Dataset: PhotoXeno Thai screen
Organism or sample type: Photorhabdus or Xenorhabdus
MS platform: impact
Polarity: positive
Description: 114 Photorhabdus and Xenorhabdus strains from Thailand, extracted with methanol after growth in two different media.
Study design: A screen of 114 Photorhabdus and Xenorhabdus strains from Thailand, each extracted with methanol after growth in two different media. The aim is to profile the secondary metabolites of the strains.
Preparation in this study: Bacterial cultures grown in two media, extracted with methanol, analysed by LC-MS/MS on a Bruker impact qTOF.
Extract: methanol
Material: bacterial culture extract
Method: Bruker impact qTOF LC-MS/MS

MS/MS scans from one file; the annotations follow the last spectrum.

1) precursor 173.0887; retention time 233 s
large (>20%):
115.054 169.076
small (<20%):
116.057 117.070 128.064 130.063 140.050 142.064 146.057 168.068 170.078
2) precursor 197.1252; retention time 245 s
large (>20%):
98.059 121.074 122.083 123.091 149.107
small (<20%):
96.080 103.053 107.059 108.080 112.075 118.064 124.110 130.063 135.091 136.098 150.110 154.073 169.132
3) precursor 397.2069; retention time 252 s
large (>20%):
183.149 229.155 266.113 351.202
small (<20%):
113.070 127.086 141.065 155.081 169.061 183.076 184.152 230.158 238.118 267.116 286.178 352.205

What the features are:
1 (173.0887): No annotation.
2 (197.1252): Ion formula C10H17N2O2+; adduct and structure open. Possibly formed in the source. (p = 0.91).
Fragment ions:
- 169.132 C9H17N2O+ loss of CO
- 149.107 C9H13N2+ loss of CH4O2
- 135.091 C8H11N2+ loss of C2H6O2
- 130.063 C9H8N+ loss of CH9NO2
- 124.110 C8H14N+ loss of C2H3NO2
- 123.091 C7H11N2+ loss of C3H6O2
- 121.074 C7H9N2+ loss of C3H8O2
- 118.064 C8H8N+ loss of C2H9NO2
- 112.075 C6H10NO+ loss of C4H7NO
- 108.080 C7H10N+ loss of C3H7NO2
- 107.059 C6H7N2+ loss of C4H10O2
- 103.053 C8H7+ loss of C2H10N2O2
- 98.059 C5H8NO+ loss of C5H9NO
- 96.080 C6H10N+
3 (397.2069): Likely formula C18H28N4O6 ([M+H]+, ion C18H29N4O6+). Likely class: Polypeptides.
Possible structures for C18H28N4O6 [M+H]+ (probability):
- CCC(C)C(NC(=O)C1CCCN1C(=O)CNC(=O)C1CCC(=O)N1)C(=O)O (in silico), p=18%
- CC(C)CC(NC(=O)C1CCCN1C(=O)CNC(=O)C1CCC(=O)N1)C(=O)O (in silico), p=5%
- other, p=77%
Fragment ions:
- 351.202 C17H27N4O4+ loss of CH2O2
- 238.118 C11H16N3O3+
- 183.149 C10H19N2O+
- 183.076 C8H11N2O3+
- 169.061 C7H9N2O3+
- 155.081 C7H11N2O2+
- 141.065 C6H9N2O2+
- 127.086 C6H11N2O+
- 113.070 C5H9N2O+
